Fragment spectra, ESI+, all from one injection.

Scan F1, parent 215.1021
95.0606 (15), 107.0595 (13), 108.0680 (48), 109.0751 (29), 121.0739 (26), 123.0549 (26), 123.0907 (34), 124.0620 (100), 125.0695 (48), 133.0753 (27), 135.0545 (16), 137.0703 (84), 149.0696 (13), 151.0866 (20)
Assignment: Likely formula C9H14N2O4 ([M+H]+, ion C9H15N2O4+). (p = 0.97). Observed at 0.4 min.
Peak assignments: 95.0606: C5H7N2+; 107.0595: C6H7N2+; 109.0751: C6H9N2+; 121.0739: C7H9N2+ (loss of C2H6O4); 123.0549: C6H7N2O+ (loss of C3H8O3); 123.0907: C7H11N2+ (loss of C2H4O4); 125.0695: C6H9N2O+ (loss of C3H6O3); 133.0753: C8H9N2+ (loss of CH6O4); 135.0545: C7H7N2O+ (loss of C2H8O3); 137.0703: C7H9N2O+ (loss of C2H6O3); 149.0696: C8H9N2O+ (loss of CH6O3); 151.0866: C8H11N2O+ (loss of CH2O2 + H2O)
Possible structures for C9H14N2O4 [M+H]+ (probability): 1-(5-methylpyrazin-2-yl)butane-1,2,3,4-tetrol, Cc1cnc(C(O)C(O)C(O)CO)cn1 0.05; 1-(6-methylpyrazin-2-yl)butane-1,2,3,4-tetrol, Cc1cncc(C(O)C(O)C(O)CO)n1 0.05; something else 0.90

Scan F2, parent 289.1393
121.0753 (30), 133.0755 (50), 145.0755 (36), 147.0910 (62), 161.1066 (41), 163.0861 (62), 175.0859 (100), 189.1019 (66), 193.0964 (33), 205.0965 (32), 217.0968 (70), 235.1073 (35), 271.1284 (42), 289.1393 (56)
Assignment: Likely formula C12H20N2O6 ([M+H]+, ion C12H21N2O6+). Likely class: Diazines. (p = 1.00). Observed at 0.3 min.
Peak assignments: 121.0753: C7H9N2+; 133.0755: C8H9N2+; 145.0755: C9H9N2+; 161.1066: C10H13N2+; 163.0861: C9H11N2O+; 175.0859: C10H11N2O+; 189.1019: C11H13N2O+; 193.0964: C10H13N2O2+ (loss of C2H8O4); 205.0965: C11H13N2O2+ (loss of CH8O4); 217.0968: C12H13N2O2+ (loss of H8O4); 235.1073: C12H15N2O3+ (loss of 3 H2O); 271.1284: C12H19N2O5+ (loss of H2O); 289.1393: C12H21N2O6+ (precursor)
Possible structures for C12H20N2O6 [M+H]+ (probability): 4-[6-(2,3,4-trihydroxybutyl)pyrazin-2-yl]butane-1,2,3-triol, OCC(O)C(O)Cc1cncc(CC(O)C(O)CO)n1 0.09; 4-[5-(2,3,4-trihydroxybutyl)pyrazin-2-yl]butane-1,2,3-triol, OCC(O)C(O)Cc1cnc(CC(O)C(O)CO)cn1 (in silico) 0.06; something else 0.85

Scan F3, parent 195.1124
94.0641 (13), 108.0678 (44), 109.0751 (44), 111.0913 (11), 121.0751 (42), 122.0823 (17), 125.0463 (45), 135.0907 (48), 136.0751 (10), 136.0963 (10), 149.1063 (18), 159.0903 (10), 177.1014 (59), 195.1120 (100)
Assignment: Likely formula C10H14N2O2 ([M+H]+, ion C10H15N2O2+). (p = 1.00). Observed at 0.6 min.
Peak assignments: 94.0641: C6H8N+; 109.0751: C6H9N2+ (loss of C4H6O2); 111.0913: C6H11N2+ (loss of C4H4O2); 121.0751: C7H9N2+ (loss of C3H6O2); 136.0751: C8H10NO+ (loss of C2H5NO); 159.0903: C10H11N2+ (loss of 2 H2O); 177.1014: C10H13N2O+ (loss of H2O); 195.1120: C10H15N2O2+ (precursor)

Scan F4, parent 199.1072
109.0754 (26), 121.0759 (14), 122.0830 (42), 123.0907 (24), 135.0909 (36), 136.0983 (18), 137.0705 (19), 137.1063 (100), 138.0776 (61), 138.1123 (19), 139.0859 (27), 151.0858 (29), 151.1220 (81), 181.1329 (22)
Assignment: Likely formula C9H14N2O3 ([M+H]+, ion C9H15N2O3+). (p = 0.95). Observed at 0.4 min.
Peak assignments: 109.0754: C6H9N2+ (loss of C3H6O3); 121.0759: C7H9N2+ (loss of C2H6O3); 123.0907: C7H11N2+ (loss of C2H4O3); 137.0705: C7H9N2O+ (loss of C2H6O2); 137.1063: C8H13N2+ (loss of CH2O3); 139.0859: C7H11N2O+ (loss of C2H4O2); 151.0858: C8H11N2O+ (loss of CH4O2)

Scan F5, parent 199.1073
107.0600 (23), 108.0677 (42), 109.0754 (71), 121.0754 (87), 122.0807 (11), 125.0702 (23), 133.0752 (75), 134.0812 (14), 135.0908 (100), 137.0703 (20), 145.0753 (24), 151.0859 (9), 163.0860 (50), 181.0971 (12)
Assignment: Likely formula C9H14N2O3 ([M+H]+, ion C9H15N2O3+). Likely class: Diazines. (p = 1.00). Observed at 0.5 min.
Peak assignments: 107.0600: C6H7N2+ (loss of C3H8O3); 109.0754: C6H9N2+ (loss of C3H6O3); 121.0754: C7H9N2+ (loss of C2H6O3); 125.0702: C6H9N2O+ (loss of C3H6O2); 133.0752: C8H9N2+ (loss of CH6O3); 137.0703: C7H9N2O+ (loss of C2H6O2); 145.0753: C9H9N2+ (loss of 3 H2O); 151.0859: C8H11N2O+ (loss of CH4O2); 163.0860: C9H11N2O+ (loss of 2 H2O); 181.0971: C9H13N2O2+ (loss of H2O)
Possible structures for C9H14N2O3 [M+H]+ (probability): 2-Methyl-3-(2',3',4'-trihydroxybutyl)pyrazine, Cc1nccnc1CC(O)C(O)CO 0.36; 4-(6-methylpyrazin-2-yl)butane-1,2,3-triol, Cc1cncc(CC(O)C(O)CO)n1 0.17; something else 0.47

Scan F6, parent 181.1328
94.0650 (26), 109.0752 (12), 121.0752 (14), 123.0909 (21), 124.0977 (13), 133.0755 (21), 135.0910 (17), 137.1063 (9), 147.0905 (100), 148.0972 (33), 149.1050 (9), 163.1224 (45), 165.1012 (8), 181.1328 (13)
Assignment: Composition C10H17N2O+; not identified further. (p = 1.00). Observed at 0.6 min.
Peak assignments: 94.0650: C6H8N+ (loss of C4H9NO); 109.0752: C6H9N2+ (loss of C4H8O); 121.0752: C7H9N2+ (loss of C3H8O); 123.0909: C7H11N2+ (loss of C3H6O); 133.0755: C8H9N2+ (loss of C2H8O); 137.1063: C8H13N2+ (loss of C2H4O); 163.1224: C10H15N2+ (loss of H2O); 165.1012: C9H13N2O+ (loss of CH4); 181.1328: C10H17N2O+ (precursor)

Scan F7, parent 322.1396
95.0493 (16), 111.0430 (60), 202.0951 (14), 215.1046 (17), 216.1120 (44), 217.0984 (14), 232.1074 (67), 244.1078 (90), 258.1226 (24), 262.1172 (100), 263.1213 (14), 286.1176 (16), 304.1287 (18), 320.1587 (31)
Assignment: Likely formula C15H19N3O5 ([M+H]+, ion C15H20N3O5+). (p = 0.90). Observed at 0.6 min.
Peak assignments: 95.0493: C6H7O+; 111.0430: C6H7O2+; 202.0951: C11H12N3O+; 215.1046: C14H15O2+; 216.1120: C12H14N3O+; 232.1074: C12H14N3O2+ (loss of C3H6O3); 244.1078: C13H14N3O2+ (loss of C2H6O3); 258.1226: C14H16N3O2+ (loss of CH2O2 + H2O); 262.1172: C13H16N3O3+ (loss of C2H4O2); 286.1176: C15H16N3O3+ (loss of 2 H2O); 304.1287: C15H18N3O4+ (loss of H2O)

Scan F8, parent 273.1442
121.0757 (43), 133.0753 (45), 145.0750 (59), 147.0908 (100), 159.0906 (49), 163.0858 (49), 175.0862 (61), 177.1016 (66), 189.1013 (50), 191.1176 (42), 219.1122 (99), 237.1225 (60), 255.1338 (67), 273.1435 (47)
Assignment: Likely formula C12H20N2O5 ([M+H]+, ion C12H21N2O5+). Likely class: Diazines. (p = 0.99). Observed at 0.4 min.
Peak assignments: 121.0757: C7H9N2+; 133.0753: C8H9N2+; 145.0750: C9H9N2+; 159.0906: C10H11N2+; 163.0858: C9H11N2O+; 175.0862: C10H11N2O+ (loss of C2H10O4); 177.1016: C10H13N2O+ (loss of C2H8O4); 189.1013: C11H13N2O+ (loss of CH8O4); 191.1176: C11H15N2O+ (loss of CH6O4); 219.1122: C12H15N2O2+ (loss of 3 H2O); 237.1225: C12H17N2O3+ (loss of 2 H2O); 255.1338: C12H19N2O4+ (loss of H2O); 273.1435: C12H21N2O5+ (precursor)
Possible structures for C12H20N2O5 [M+H]+ (probability): 4-[5-(3,4-dihydroxybutyl)pyrazin-2-yl]butane-1,2,3-triol, OCC(O)CCc1cnc(CC(O)C(O)CO)cn1 0.18; something else 0.82

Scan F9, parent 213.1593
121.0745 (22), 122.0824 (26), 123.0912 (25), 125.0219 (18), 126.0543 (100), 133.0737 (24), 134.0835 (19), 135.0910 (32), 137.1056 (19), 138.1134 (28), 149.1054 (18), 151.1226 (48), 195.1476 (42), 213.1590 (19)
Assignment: Composition C11H21N2O2+; not identified further. (p = 0.97). Observed at 0.7 min.
Peak assignments: 123.0912: C7H11N2+ (loss of C4H10O2); 126.0543: C6H8NO2+ (loss of C5H13N); 137.1056: C8H13N2+ (loss of C3H8O2); 151.1226: C9H15N2+ (loss of C2H6O2); 195.1476: C11H19N2O+ (loss of H2O); 213.1590: C11H21N2O2+ (precursor)

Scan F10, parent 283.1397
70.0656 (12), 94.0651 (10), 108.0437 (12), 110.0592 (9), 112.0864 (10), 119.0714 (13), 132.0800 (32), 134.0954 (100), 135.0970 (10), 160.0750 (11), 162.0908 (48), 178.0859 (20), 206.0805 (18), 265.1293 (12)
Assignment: Likely formula C12H18N4O4 ([M+H]+, ion C12H19N4O4+). Likely class: Carboxylic acids and derivatives. (p = 0.93). Observed at 0.4 min.
Peak assignments: 70.0656: C4H8N+; 94.0651: C6H8N+; 108.0437: C6H6NO+; 110.0592: C6H8NO+; 112.0864: C5H10N3+; 132.0800: C9H10N+; 134.0954: C9H12N+; 160.0750: C10H10NO+; 162.0908: C10H12NO+; 178.0859: C10H12NO2+; 206.0805: C11H12NO3+ (loss of CH7N3O); 265.1293: C12H17N4O3+ (loss of H2O)

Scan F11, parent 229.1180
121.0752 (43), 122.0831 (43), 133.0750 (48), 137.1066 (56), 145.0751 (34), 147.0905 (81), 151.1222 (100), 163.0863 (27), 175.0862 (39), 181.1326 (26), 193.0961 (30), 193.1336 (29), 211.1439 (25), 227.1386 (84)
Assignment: Likely formula C10H16N2O4 ([M+H]+, ion C10H17N2O4+). Likely class: Diazines. (p = 0.97). Observed at 0.4 min.
Peak assignments: 121.0752: C7H9N2+; 133.0750: C8H9N2+ (loss of C2H8O4); 137.1066: C8H13N2+ (loss of C2H4O4); 145.0751: C9H9N2+ (loss of CH8O4); 151.1222: C9H15N2+ (loss of CH2O4); 163.0863: C9H11N2O+ (loss of CH6O3); 175.0862: C10H11N2O+ (loss of 3 H2O); 193.0961: C10H13N2O2+ (loss of 2 H2O)
Possible structures for C10H16N2O4 [M+H]+ (probability): 1-(5,6-dimethylpyrazin-2-yl)butane-1,2,3,4-tetrol, Cc1ncc(C(O)C(O)C(O)CO)nc1C 0.11; 1-(5-ethylpyrazin-2-yl)butane-1,2,3,4-tetrol, CCc1cnc(C(O)C(O)C(O)CO)cn1 0.05; something else 0.84

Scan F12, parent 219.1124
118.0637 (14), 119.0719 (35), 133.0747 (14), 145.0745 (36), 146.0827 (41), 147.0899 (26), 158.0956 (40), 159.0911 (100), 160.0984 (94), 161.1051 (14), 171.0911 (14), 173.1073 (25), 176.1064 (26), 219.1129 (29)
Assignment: Composition C12H15N2O2+; not identified further. (p = 0.99). Observed at 0.7 min.
Peak assignments: 118.0637: C8H8N+; 133.0747: C8H9N2+ (loss of C4H6O2); 145.0745: C9H9N2+ (loss of C3H6O2); 158.0956: C11H12N+ (loss of CH3NO2); 159.0911: C10H11N2+ (loss of C2H4O2); 161.1051: C10H13N2+ (loss of C2H2O2); 171.0911: C11H11N2+ (loss of CH4O2); 173.1073: C11H13N2+ (loss of CH2O2); 176.1064: C11H14NO+ (loss of HNCO); 219.1129: C12H15N2O2+ (precursor)

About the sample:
Organism: Solanum tuberosum
MS platform: maXis
Preparation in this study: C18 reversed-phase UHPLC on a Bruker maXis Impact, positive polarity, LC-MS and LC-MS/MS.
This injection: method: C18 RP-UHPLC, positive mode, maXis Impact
Dataset: Food potato 2018
MassIVE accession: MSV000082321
